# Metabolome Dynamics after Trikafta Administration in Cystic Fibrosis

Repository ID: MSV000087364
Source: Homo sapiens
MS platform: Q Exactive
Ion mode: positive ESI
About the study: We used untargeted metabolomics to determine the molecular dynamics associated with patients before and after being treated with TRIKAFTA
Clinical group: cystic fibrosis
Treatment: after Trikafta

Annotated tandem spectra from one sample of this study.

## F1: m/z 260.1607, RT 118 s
> 56.0497 | 5 (C3H6N+)
> 83.0604 | 70 (C4H7N2+)
> 84.0444 | 81 (C4H6NO+)
> 84.0808 | 25 (C5H10N+)
> 86.0964 | 100 (C5H12N+)
> 101.0709 | 7 (C4H9N2O+)
> 129.0659 | 5 (C5H9N2O2+)
> 129.1023 | 4 (C6H13N2O+)
> 132.1021 | 36 (C6H14NO2+)
> 141.0661 | 6 (C6H9N2O2+)
> 143.1176 | 13 (C7H15N2O+)
> 171.1123 | 8 (C8H15N2O2+ (C3H7NO2 lost))
> 196.1440 | 8 (C10H18N3O+ (CH2O2 + H2O lost))
> 197.1284 | 26 (C10H17N2O2+ (CH5NO2 lost))
> 225.1246 | 5
> 242.1501 | 85 (C11H20N3O3+ (H2O lost))
> 243.1337 | 49 (C11H19N2O4+ (NH3 lost))
> 260.1616 | 4 (C11H22N3O4+ (precursor))
Ion C11H22N3O4+, likely [M+H]+ of C11H21N3O4; structure open. Class: Carboxylic acids and derivatives. (p = 0.99).
Structure candidates for C11H21N3O4 [M+H]+, most likely first: Gln-Ile, CCC(C)C(NC(=O)C(N)CCC(N)=O)C(=O)O: 13%; Gln-Leu, CC(C)CC(NC(=O)C(N)CCC(N)=O)C(=O)O: 4%; not listed: 83%

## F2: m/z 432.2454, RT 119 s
> 69.0700 | 6 (C5H9+)
> 74.0601 | 7 (C3H8NO+)
> 83.0605 | 4
> 84.0445 | 10 (C4H6NO+)
> 86.0964 | 100 (C5H12N+)
> 101.0705 | 5 (C4H9N2O+)
> 131.1180 | 13 (C6H15N2O+)
> 140.0707 | 5 (C7H10NO2+)
> 173.0921 | 4 (C7H13N2O3+)
> 191.1027 | 4 (C7H15N2O4+)
> 208.0966 | 4
> 225.1233 | 7 (C11H17N2O3+)
> 242.1495 | 29 (C11H20N3O3+)
> 397.2073 | 3
> 414.2329 | 7
Ion C18H34N5O7+, likely [M+H]+ of C18H33N5O7; structure open. (p = 1.00)

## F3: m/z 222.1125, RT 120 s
> 58.0654 | 70 (C3H8N+)
> 59.0733 | 9
> 91.0543 | 46 (C7H7+)
> 107.0491 | 8 (C7H7O+)
> 109.9344 | 6
> 118.0412 | 24 (C8H6O+•)
> 119.0493 | 65 (C8H7O+)
> 131.1273 | 6
> 131.9845 | 6
> 135.0441 | 43 (C8H7O2+ (C4H9NO lost))
> 163.0387 | 22 (C9H7O3+ (C3H9N lost))
> 178.1230 | 44 (C11H16NO+ (CO2 lost))
> 222.1124 | 100 (C12H16NO3+ (precursor))
The ion is C12H16NO3+. (p = 1.00)

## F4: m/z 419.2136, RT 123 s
> 57.0702 | 4 (C4H9+)
> 60.0446 | 24 (C2H6NO+)
> 69.0699 | 5 (C5H9+)
> 71.0856 | 8 (C5H11+)
> 84.0444 | 9 (C4H6NO+)
> 85.1011 | 3
> 86.0964 | 100 (C5H12N+)
> 102.0548 | 5 (C4H8NO2+)
> 130.0499 | 9 (C5H8NO3+)
> 148.0605 | 24 (C5H10NO4+)
> 149.0234 | 7 (C8H5O3+)
> 157.1336 | 42 (C8H17N2O+)
> 185.1286 | 18 (C9H17N2O2+)
> 189.0868 | 3
> 217.0817 | 7 (C8H13N2O5+)
> 235.0923 | 68 (C8H15N2O6+)
> 272.1603 | 7 (C12H22N3O4+)
> 401.2018 | 3
Ion C17H31N4O8+, likely [M+H]+ of C17H30N4O8; structure open. (p = 1.00).
Structure candidates for C17H30N4O8 [M+H]+, most likely first: CCC(C)C(NC(=O)C(C)N)C(=O)NC(CO)C(=O)NC(CCC(=O)O)C(=O)O (in silico): 12%; not listed: 88%

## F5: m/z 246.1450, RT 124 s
> 69.0699 | 59 (C5H9+)
> 70.0287 | 19 (C3H4NO+)
> 85.0398 | 15 (C3H5N2O+)
> 86.0964 | 66 (C5H12N+)
> 87.0553 | 95 (C3H7N2O+)
> 98.0236 | 25 (C4H4NO2+)
> 110.0238 | 73 (C5H4NO2+)
> 113.1073 | 47 (C6H13N2+)
> 132.1019 | 26 (C6H14NO2+)
> 141.1022 | 94 (C7H13N2O+)
> 155.1176 | 15 (C8H15N2O+ (C2H5NO3 lost))
> 166.0863 | 100 (C9H12NO2+ (CH8N2O2 lost))
> 183.1127 | 18 (C9H15N2O2+ (CH5NO2 lost))
> 187.1077 | 66 (C8H15N2O3+ (C2H5NO lost))
> 200.1394 | 38 (C9H18N3O2+ (CH2O2 lost))
> 212.0916 | 87
> 229.1181 | 73 (C10H17N2O4+ (NH3 lost))
> 246.1451 | 24 (C10H20N3O4+ (precursor))
Ion C10H20N3O4+, likely [M+H]+ of C10H19N3O4; structure open. (p = 1.00).
Structure candidates for C10H19N3O4 [M+H]+, most likely first: Asparaginyl-Isoleucine, CCC(C)C(NC(=O)C(N)CC(N)=O)C(=O)O: 18%; Asn-Leu, CC(C)CC(NC(=O)C(N)CC(N)=O)C(=O)O: 4%; not listed: 78%

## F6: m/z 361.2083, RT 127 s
> 69.0699 | 8 (C5H9+)
> 70.0652 | 5 (C4H8N+)
> 74.0601 | 4
> 83.0603 | 7 (C4H7N2+)
> 84.0444 | 11 (C4H6NO+)
> 86.0964 | 100 (C5H12N+)
> 120.0655 | 9 (C4H10NO3+)
> 131.1179 | 15 (C6H15N2O+)
> 189.1235 | 4
> 212.1028 | 4 (C9H14N3O3+)
> 213.0864 | 5 (C9H13N2O4+)
> 225.1228 | 6 (C11H17N2O3+)
> 230.1136 | 9 (C9H16N3O4+)
> 231.0971 | 4 (C9H15N2O5+)
> 242.1496 | 30 (C11H20N3O3+)
> 248.1238 | 5 (C9H18N3O5+)
> 343.1966 | 5 (C15H27N4O5+ (H2O lost))
> 361.2054 | 4 (C15H29N4O6+ (precursor))
Ion C15H29N4O6+, likely [M+H]+ of C15H28N4O6; structure open. (p = 1.00).
Structure candidates for C15H28N4O6 [M+H]+, most likely first: Ile-Gln-Thr, CCC(C)C(N)C(=O)NC(CCC(N)=O)C(=O)NC(C(=O)O)C(C)O: 24%; Leu-Gln-Thr, CC(C)CC(N)C(=O)NC(CCC(N)=O)C(=O)NC(C(=O)O)C(C)O: 7%; not listed: 69%

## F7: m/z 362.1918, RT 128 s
> 69.0699 | 9 (C5H9+)
> 70.0652 | 4 (C4H8N+)
> 74.0599 | 5 (C3H8NO+)
> 84.0442 | 13 (C4H6NO+)
> 86.0964 | 100 (C5H12N+)
> 87.0998 | 10
> 102.0549 | 8 (C4H8NO2+)
> 120.0654 | 9 (C4H10NO3+)
> 131.1180 | 9 (C6H15N2O+)
> 215.1394 | 12 (C10H19N2O3+)
> 230.1126 | 4 (C9H16N3O4+)
> 231.0965 | 7
> 242.1499 | 14 (C11H20N3O3+)
> 243.1333 | 16 (C11H19N2O4+)
> 243.1539 | 6
Ion C15H28N3O7+, likely [M+H]+ of C15H27N3O7; structure open. Class: Polypeptides. (p = 0.97).
Structure candidates for C15H27N3O7 [M+H]+, most likely first: Ile-Glu-Thr, CCC(C)C(N)C(=O)NC(CCC(=O)O)C(=O)NC(C(=O)O)C(C)O: 25%; Leu-Glu-Thr, CC(C)CC(N)C(=O)NC(CCC(=O)O)C(=O)NC(C(=O)O)C(C)O: 5%; not listed: 70%

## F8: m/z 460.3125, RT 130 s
> 72.0809 | 11 (C4H10N+)
> 84.0446 | 12 (C4H6NO+)
> 84.0808 | 100 (C5H10N+)
> 86.0964 | 55 (C5H12N+)
> 101.0710 | 5 (C4H9N2O+)
> 101.1077 | 5 (C5H13N2+)
> 102.0548 | 4
> 129.1023 | 58 (C6H13N2O+)
> 183.1489 | 6 (C10H19N2O+)
> 197.1646 | 4 (C11H21N2O+)
> 201.0864 | 4
> 210.1597 | 4
> 228.1704 | 8 (C11H22N3O2+)
> 233.1497 | 3
> 242.1510 | 10
> 313.1850 | 4
> 341.2553 | 6 (C17H33N4O3+)
> 460.3146 | 47 (C21H42N5O6+ (precursor))
Ion C21H42N5O6+, likely [M+H]+ of C21H41N5O6; structure open. (p = 0.92).
Structure candidates for C21H41N5O6 [M+H]+, most likely first: CC(C)CC(NC(=O)C(NC(=O)C(N)CCCCN)C(C)C)C(=O)NC(C(=O)O)C(C)O (in silico): 8%; CCC(C)C(NC(=O)C(NC(=O)C(N)CCCCN)C(C)C)C(=O)NC(C(=O)O)C(C)O (in silico): 3%; not listed: 89%

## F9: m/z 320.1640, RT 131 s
> 56.0498 | 13 (C3H6N+)
> 60.0446 | 27 (C2H6NO+)
> 72.0808 | 34 (C4H10N+)
> 74.0600 | 7 (C3H8NO+)
> 86.0964 | 95 (C5H12N+)
> 87.0554 | 15 (C3H7N2O+)
> 104.0529 | 22 (C4H10NS+)
> 110.0966 | 12 (C7H12N+)
> 120.0658 | 9 (C4H10NO3+)
> 128.1073 | 10 (C7H14NO+)
> 155.1180 | 25 (C8H15N2O+)
> 159.0921 | 8 (C10H11N2+)
> 173.1285 | 100 (C8H17N2O2+)
> 201.1234 | 33 (C9H17N2O3+)
> 203.1209 | 25 (C9H19N2OS+)
> 231.1157 | 12 (C10H19N2O2S+ (C3H7NO2 lost))
> 302.1709 | 13
> 303.0974 | 7
Ion C13H26N3O4S+, likely [M+H]+ of C13H25N3O4S; structure open. (p = 0.96)

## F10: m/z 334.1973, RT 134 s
> 56.0498 | 9 (C3H6N+)
> 58.0653 | 5 (C3H8N+)
> 60.0446 | 6 (C2H6NO+)
> 69.0699 | 6 (C5H9+)
> 70.0652 | 5 (C4H8N+)
> 74.0600 | 38 (C3H8NO+)
> 84.0444 | 6 (C4H6NO+)
> 86.0964 | 100 (C5H12N+)
> 101.0710 | 12 (C4H9N2O+)
> 120.0656 | 11 (C4H10NO3+)
> 142.1224 | 11 (C8H16NO+)
> 185.0920 | 7 (C8H13N2O3+)
> 187.1440 | 68 (C9H19N2O2+)
> 203.1025 | 6 (C8H15N2O4+)
> 215.1389 | 48 (C10H19N2O3+)
> 221.1131 | 10 (C8H17N2O5+)
> 298.1761 | 8 (C14H24N3O4+ (2 H2O lost))
> 316.1877 | 9 (C14H26N3O5+ (H2O lost))
Ion C14H28N3O6+, likely [M+H]+ of C14H27N3O6; structure open. (p = 0.97).
Structure candidates for C14H27N3O6 [M+H]+, most likely first: Thr-Leu-Thr, CC(C)CC(NC(=O)C(N)C(C)O)C(=O)NC(C(=O)O)C(C)O: 19%; Thr-Ile-Thr, CCC(C)C(NC(=O)C(N)C(C)O)C(=O)NC(C(=O)O)C(C)O: 11%; not listed: 70%

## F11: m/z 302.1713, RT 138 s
> 70.0652 | 100 (C4H8N+)
> 72.0808 | 3
> 157.0974 | 7 (C7H13N2O2+)
> 185.0919 | 13 (C8H13N2O3+)
> 205.1182 | 6 (C8H17N2O4+ (C5H7NO lost))
> 302.1705 | 16 (C13H24N3O5+ (precursor))
The ion is C13H24N3O5+. (p = 1.00)

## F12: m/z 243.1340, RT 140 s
> 84.0444 | 77 (C4H6NO+)
> 86.0431 | 3
> 86.0964 | 100 (C5H12N+)
> 105.0698 | 4 (C8H9+)
> 129.0661 | 6 (C5H9N2O2+)
> 132.1020 | 38 (C6H14NO2+)
> 138.8983 | 4
> 139.1365 | 4
> 159.0318 | 3
> 187.0639 | 3
> 197.1286 | 39 (C10H17N2O2+ (CH2O2 lost))
> 243.1333 | 22 (C11H19N2O4+ (precursor))
The ion is C11H19N2O4+. Class: Carboxylic acids and derivatives. (p = 1.00)

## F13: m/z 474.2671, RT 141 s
> 60.0559 | 12
> 70.0652 | 88 (C4H8N+)
> 71.0491 | 5 (C4H7O+)
> 86.0962 | 5 (C5H12N+)
> 112.0870 | 29 (C5H10N3+)
> 115.0866 | 5 (C5H11N2O+)
> 140.0816 | 4 (C6H10N3O+)
> 141.1020 | 9 (C7H13N2O+)
> 168.1129 | 6 (C8H14N3O+)
> 183.1241 | 27 (C8H15N4O+)
> 211.1188 | 5 (C9H15N4O2+)
> 228.1451 | 4 (C9H18N5O2+)
> 254.1602 | 3
> 343.1725 | 4 (C13H23N6O5+)
> 344.1574 | 7 (C13H22N5O6+)
> 361.1826 | 13 (C13H25N6O6+)
> 457.2410 | 3
> 474.2666 | 100 (C19H36N7O7+ (precursor))
Ion C19H36N7O7+, likely [M+H]+ of C19H35N7O7; structure open. (p = 0.95)

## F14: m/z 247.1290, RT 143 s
> 69.0699 | 10 (C5H9+)
> 70.0288 | 10 (C3H4NO+)
> 85.0397 | 5 (C3H5N2O+)
> 86.0964 | 100 (C5H12N+)
> 88.0393 | 63 (C3H6NO2+)
> 98.0237 | 6 (C4H4NO2+)
> 110.0237 | 13 (C5H4NO2+)
> 113.1073 | 11 (C6H13N2+)
> 132.1019 | 55 (C6H14NO2+)
> 141.1021 | 23 (C7H13N2O+)
> 156.1021 | 4 (C8H14NO2+ (C2H5NO3 lost))
> 166.0862 | 17 (C9H12NO2+ (CH7NO3 lost))
> 183.1129 | 8 (C9H15N2O2+ (CH2O2 + H2O lost))
> 187.1077 | 16 (C8H15N2O3+ (C2H4O2 lost))
> 201.1232 | 41 (C9H17N2O3+ (CH2O2 lost))
> 212.0915 | 19 (C10H14NO4+ (H2O + NH3 lost))
> 229.1180 | 10 (C10H17N2O4+ (H2O lost))
> 247.1286 | 20 (C10H19N2O5+ (precursor))
Neutral formula C10H18N2O5 ([M+H]+); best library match aspartylleucine, SMILES CC(C)CC(NC(=O)C(N)CC(=O)O)C(=O)O. Stereochemistry is not determined.

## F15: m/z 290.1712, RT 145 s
> 60.0446 | 22 (C2H6NO+)
> 64.9364 | 3
> 69.0699 | 4
> 76.0150 | 3
> 86.0964 | 100 (C5H12N+)
> 87.0554 | 10 (C3H7N2O+)
> 128.1074 | 4
> 133.9268 | 3
> 142.0113 | 4
> 173.1285 | 71 (C8H17N2O2+)
> 177.0871 | 10 (C6H13N2O4+)
> 201.1230 | 32 (C9H17N2O3+ (C3H7NO2 lost))
> 203.1385 | 5 (C9H19N2O3+ (C3H5NO2 lost))
> 287.6845 | 3
> 290.1713 | 5 (C12H24N3O5+ (precursor))
Ion C12H24N3O5+, likely [M+H]+ of C12H23N3O5; structure open. Class: Polypeptides. (p = 0.97).
Structure candidates for C12H23N3O5 [M+H]+, most likely first: Ile-Ser-Ala, CCC(C)C(N)C(=O)NC(CO)C(=O)NC(C)C(=O)O: 46%; Leu-Ser-Ala, CC(C)CC(N)C(=O)NC(CO)C(=O)NC(C)C(=O)O: 9%; not listed: 45%

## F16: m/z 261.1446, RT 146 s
> 56.0497 | 6 (C3H6N+)
> 84.0444 | 95 (C4H6NO+)
> 86.0964 | 100 (C5H12N+)
> 87.0998 | 4
> 102.0549 | 17 (C4H8NO2+)
> 129.0661 | 4 (C5H9N2O2+)
> 132.1020 | 51 (C6H14NO2+)
> 141.0657 | 5 (C6H9N2O2+)
> 197.1284 | 55 (C10H17N2O2+ (CH2O2 + H2O lost))
> 225.1241 | 4 (C11H17N2O3+ (2 H2O lost))
> 243.1338 | 75 (C11H19N2O4+ (H2O lost))
Ion C11H21N2O5+, likely [M+H]+ of C11H20N2O5; structure open. (p = 0.98).
Structure candidates for C11H20N2O5 [M+H]+, most likely first: glutamylisoleucine, CCC(C)C(NC(=O)C(N)CCC(=O)O)C(=O)O: 43%; Glu-Leu, CC(C)CC(NC(=O)C(N)CCC(=O)O)C(=O)O: 3%; gamma-Glu-Ile, CCC(C)C(NC(=O)CCC(N)C(=O)O)C(=O)O: 3%; not listed: 51%

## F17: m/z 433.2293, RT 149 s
> 71.0856 | 20 (C5H11+)
> 74.0600 | 17 (C3H8NO+)
> 84.0443 | 13 (C4H6NO+)
> 85.1011 | 12 (C6H13+)
> 86.0965 | 100 (C5H12N+)
> 130.0495 | 7 (C5H8NO3+)
> 142.1227 | 11 (C8H16NO+)
> 145.0968 | 12 (C6H13N2O2+)
> 148.0604 | 28 (C5H10NO4+)
> 149.0235 | 7 (C8H5O3+)
> 152.1072 | 9 (C9H14NO+)
> 187.1446 | 12 (C9H19N2O2+)
> 197.1283 | 16 (C10H17N2O2+)
> 201.0871 | 10 (C8H13N2O4+)
> 215.1389 | 17 (C10H19N2O3+)
> 219.0973 | 45 (C8H15N2O5+)
> 268.1648 | 16 (C13H22N3O3+)
> 433.2280 | 13 (C18H33N4O8+ (precursor))
Ion C18H33N4O8+, likely [M+H]+ of C18H32N4O8; structure open. (p = 1.00)

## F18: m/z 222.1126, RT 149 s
> 58.0654 | 52 (C3H8N+)
> 59.0732 | 8
> 66.0871 | 3
> 84.0683 | 5
> 91.0541 | 30 (C7H7+)
> 107.0493 | 12 (C7H7O+)
> 118.0411 | 19 (C8H6O+•)
> 118.0493 | 5 (C4H8NO3+)
> 119.0493 | 45 (C8H7O+)
> 135.0442 | 29 (C8H7O2+ (C4H9NO lost))
> 163.0394 | 14 (C9H7O3+ (C3H9N lost))
> 178.1227 | 32 (C11H16NO+ (CO2 lost))
> 205.9615 | 5
> 222.1122 | 100 (C12H16NO3+ (precursor))
The ion is C12H16NO3+. (p = 1.00)

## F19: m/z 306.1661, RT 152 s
> 60.0446 | 100 (C2H6NO+)
> 74.0599 | 11 (C3H8NO+)
> 84.0444 | 18 (C4H6NO+)
> 86.0964 | 71 (C5H12N+)
> 102.0549 | 54 (C4H8NO2+)
> 129.0658 | 20 (C5H9N2O2+)
> 132.1018 | 52 (C6H14NO2+)
> 147.0764 | 54 (C5H11N2O3+)
> 155.1176 | 4 (C8H15N2O+)
> 173.1288 | 12 (C8H17N2O2+)
> 175.0713 | 66 (C6H11N2O4+)
> 201.1235 | 4 (C9H17N2O3+)
> 219.1339 | 22 (C9H19N2O4+ (C3H5NO2 lost))
> 270.1449 | 4 (C12H20N3O4+ (2 H2O lost))
> 288.1544 | 11
> 306.1656 | 8 (C12H24N3O6+ (precursor))
Ion C12H24N3O6+, likely [M+H]+ of C12H23N3O6; structure open. Class: Polypeptides. (p = 1.00).
Structure candidates for C12H23N3O6 [M+H]+, most likely first: Ser-Ser-Leu, CC(C)CC(NC(=O)C(CO)NC(=O)C(N)CO)C(=O)O: 49%; Ser-Ser-Ile, CCC(C)C(NC(=O)C(CO)NC(=O)C(N)CO)C(=O)O: 10%; not listed: 41%

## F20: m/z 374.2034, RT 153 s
> 83.0603 | 40 (C4H7N2+)
> 84.0444 | 100 (C4H6NO+)
> 86.0964 | 47 (C5H12N+)
> 87.0553 | 27 (C3H7N2O+)
> 101.0709 | 14 (C4H9N2O+)
> 132.0765 | 15 (C4H10N3O2+)
> 132.1019 | 22 (C6H14NO2+)
> 181.0606 | 24 (C8H9N2O3+)
> 197.1032 | 12 (C8H13N4O2+)
> 198.0870 | 13 (C8H12N3O3+)
> 209.0553 | 12
> 225.0983 | 11 (C9H13N4O3+)
> 226.0820 | 23 (C9H12N3O4+)
> 243.1085 | 26 (C9H15N4O4+)
> 294.1445 | 27 (C14H20N3O4+ (CH8N2O2 lost))
> 340.1505 | 10
> 356.1925 | 39 (C15H26N5O5+ (H2O lost))
> 357.1764 | 13 (C15H25N4O6+ (NH3 lost))
Ion C15H28N5O6+, likely [M+H]+ of C15H27N5O6; structure open. (p = 0.98)

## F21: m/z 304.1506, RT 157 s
> 56.0497 | 5 (C3H6N+)
> 69.0698 | 5 (C5H9+)
> 70.0652 | 16 (C4H8N+)
> 71.0684 | 7
> 74.0599 | 7 (C3H8NO+)
> 85.0400 | 4 (C3H5N2O+)
> 86.0964 | 100 (C5H12N+)
> 88.0392 | 17 (C3H6NO2+)
> 101.0710 | 15 (C4H9N2O+)
> 113.0599 | 9 (C6H9O2+)
> 127.0502 | 59 (C5H7N2O2+)
> 132.1019 | 52 (C6H14NO2+)
> 145.0608 | 16 (C5H9N2O3+)
> 173.0556 | 28 (C6H9N2O4+)
> 187.1445 | 6 (C9H19N2O2+)
> 215.1387 | 5 (C10H19N2O3+ (C2H3NO3 lost))
> 226.8929 | 10
> 247.1283 | 6 (C10H19N2O5+ (C2H3NO lost))
The ion is C12H22N3O6+. May be an in-source fragment. (p = 1.00)

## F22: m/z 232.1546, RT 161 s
> 60.0810 | 9 (C3H10N+)
> 85.0284 | 100 (C4H5O2+)
> 173.0808 | 12 (C8H13O4+ (C3H9N lost))
> 232.1543 | 37 (C11H22NO4+ (precursor))
Fragments are those of a acylcarnitine. Mass fits CAR 4:0, C11H21NO4, as [M+H]+.

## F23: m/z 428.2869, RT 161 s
> 56.0496 | 4
> 70.0652 | 100 (C4H8N+)
> 84.0808 | 81 (C5H10N+)
> 129.1023 | 88 (C6H13N2O+)
> 136.0608 | 7
> 141.1022 | 16 (C7H13N2O+)
> 169.0976 | 7 (C8H13N2O2+)
> 197.1026 | 5
> 200.1394 | 6
> 243.1708 | 6 (C12H23N2O3+)
> 260.1970 | 20 (C12H26N3O3+)
> 293.2903 | 5
> 297.1924 | 14 (C14H25N4O3+)
> 331.2328 | 6
> 428.2866 | 48 (C20H38N5O5+ (precursor))
Level 3: related to the [M+H]+ ion of alanylprolyllysine, CC(N)C(=O)N1CCCC1C(=O)NC(CCCCN)C(=O)O, with +C6H11NO (+113.0841 Da). Likely C20H37N5O5, observed as [M+H]+. The formula is firmer than the structure.

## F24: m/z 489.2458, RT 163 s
> 70.0651 | 4
> 72.0808 | 7 (C4H10N+)
> 83.0604 | 6 (C4H7N2+)
> 86.0964 | 4
> 93.0447 | 7 (C5H5N2+)
> 95.0602 | 5 (C5H7N2+)
> 110.0713 | 100 (C5H8N3+)
> 136.0870 | 18 (C7H10N3+)
> 138.0660 | 4 (C6H8N3O+)
> 164.0819 | 5 (C8H10N3O+)
> 181.1085 | 26 (C8H13N4O+)
> 209.1032 | 52 (C9H13N4O2+)
> 290.1609 | 12 (C14H20N5O2+)
> 308.1717 | 16 (C14H22N5O3+)
> 471.2361 | 6 (C23H31N6O5+ (H2O lost))
> 489.2437 | 22 (C23H33N6O6+ (precursor))
Ion C23H33N6O6+, likely [M+H]+ of C23H32N6O6; structure open. Class: Polypeptides. (p = 0.95).
Structure candidates for C23H32N6O6 [M+H]+, most likely first: CC(NC(=O)C(N)Cc1cnc[nH]1)C(=O)NC(C(=O)NC(Cc1ccc(O)cc1)C(=O)O)C(C)C (in silico): 14%; CC(N)C(=O)NC(Cc1cnc[nH]1)C(=O)NC(C(=O)NC(Cc1ccc(O)cc1)C(=O)O)C(C)C (in silico): 3%; not listed: 83%

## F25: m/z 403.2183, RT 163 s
> 55.0545 | 8 (C4H7+)
> 70.0650 | 3
> 72.0808 | 100 (C4H10N+)
> 86.0963 | 25 (C5H12N+)
> 143.1178 | 20 (C7H15N2O+)
> 148.0602 | 6 (C5H10NO4+)
> 157.1336 | 8 (C8H17N2O+)
> 171.1129 | 22 (C8H15N2O2+)
> 185.1283 | 6 (C9H17N2O2+)
> 219.0980 | 12 (C8H15N2O5+)
> 225.1585 | 5
> 233.1131 | 23 (C9H17N2O5+)
> 262.1291 | 4
> 270.1805 | 7 (C13H24N3O3+)
> 343.1147 | 4
> 403.2191 | 5 (C17H31N4O7+ (precursor))
Ion C17H31N4O7+, likely [M+H]+ of C17H30N4O7; structure open. (p = 0.98).
Structure candidates for C17H30N4O7 [M+H]+, most likely first: CC(C)CC(NC(=O)CN)C(=O)NC(C(=O)NC(CC(=O)O)C(=O)O)C(C)C (in silico): 7%; CCC(C)C(NC(=O)CN)C(=O)NC(C(=O)NC(CC(=O)O)C(=O)O)C(C)C (in silico): 4%; not listed: 89%

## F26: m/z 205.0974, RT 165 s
> 118.0651 | 35 (C8H8N+ from *c1c[nH]c2ccccc12)
> 132.0808 | 9 (C9H10N+ from *Cc1c[nH]c2ccccc12)
> 142.0652 | 3 (C10H8N+ (CH5NO2 lost))
> 143.0730 | 5
> 144.0808 | 19 (C10H10N+ (CH3NO2 lost))
> 146.0601 | 87 (C9H8NO+ (C2H5NO lost))
> 149.0234 | 4
> 159.0918 | 10 (C10H11N2+ tryptophan immonium)
> 170.0602 | 7 (C11H8NO+ (H2O + NH3 lost))
> 188.0706 | 100 (C11H10NO2+ (NH3 lost))
[M+H]+, C11H12N2O2, c1ccc2[nH]cc(CC(N)C(=O)O)c2c1, Tryptophan [level 2]

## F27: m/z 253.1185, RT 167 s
> 60.0446 | 73 (C2H6NO+)
> 70.0652 | 9 (C4H8N+)
> 84.0806 | 3 (C5H10N+)
> 103.0541 | 3
> 120.0808 | 100 (C8H10N+)
> 166.0862 | 72 (C9H12NO2+ (C3H5NO2 lost))
> 207.1127 | 18 (C11H15N2O2+ (CH2O2 lost))
> 235.1081 | 6 (C12H15N2O3+ (H2O lost))
> 253.1179 | 26 (C12H17N2O4+ (precursor))
Tentative: Ser-phe (C12H16N2O4, [M+H]+), C(O)C(N)C(=O)NC(Cc1ccccc1)C(=O)O, or a close isomer.

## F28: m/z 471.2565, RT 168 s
> 70.0652 | 100 (C4H8N+)
> 84.0443 | 8 (C4H6NO+)
> 84.0809 | 4 (C5H10N+)
> 86.0965 | 18 (C5H12N+)
> 110.0714 | 5 (C5H8N3+)
> 125.0711 | 6 (C6H9N2O+)
> 130.0501 | 10 (C5H8NO3+)
> 136.0758 | 5 (C8H10NO+)
> 147.0764 | 14 (C5H11N2O3+)
> 167.0816 | 11 (C8H11N2O2+)
> 184.1082 | 6 (C8H14N3O2+)
> 200.1390 | 6 (C9H18N3O2+)
> 212.1029 | 39 (C9H14N3O3+)
> 260.1599 | 13 (C11H22N3O4+)
> 280.1656 | 4
> 325.1869 | 19 (C15H25N4O4+)
> 454.2299 | 4
> 471.2519 | 30 (C20H35N6O7+ (precursor))
Ion C20H35N6O7+, likely [M+H]+ of C20H34N6O7; structure open. (p = 0.97).
Structure candidates for C20H34N6O7 [M+H]+, most likely first: CCC(C)C(NC(=O)C(CC(N)=O)NC(=O)C1CCCN1)C(=O)NC(CCC(N)=O)C(=O)O (in silico): 7%; CC(C)CC(NC(=O)C(CC(N)=O)NC(=O)C1CCCN1)C(=O)NC(CCC(N)=O)C(=O)O (in silico): 4%; not listed: 89%

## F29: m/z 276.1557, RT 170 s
> 60.0446 | 63 (C2H6NO+)
> 86.0965 | 100 (C5H12N+)
> 89.0709 | 3
> 117.0659 | 25 (C4H9N2O2+)
> 132.1020 | 63 (C6H14NO2+)
> 143.1179 | 22 (C7H15N2O+)
> 145.0608 | 36 (C5H9N2O3+)
> 189.1234 | 31 (C8H17N2O3+ (C3H5NO2 lost))
> 231.1336 | 4
> 276.1534 | 7 (C11H22N3O5+ (precursor))
Ion C11H22N3O5+, likely [M+H]+ of C11H21N3O5; structure open. (p = 1.00).
Structure candidates for C11H21N3O5 [M+H]+, most likely first: Ser-Gly-Leu, CC(C)CC(NC(=O)CNC(=O)C(N)CO)C(=O)O: 45%; Ser-Gly-Ile, CCC(C)C(NC(=O)CNC(=O)C(N)CO)C(=O)O: 5%; not listed: 50%
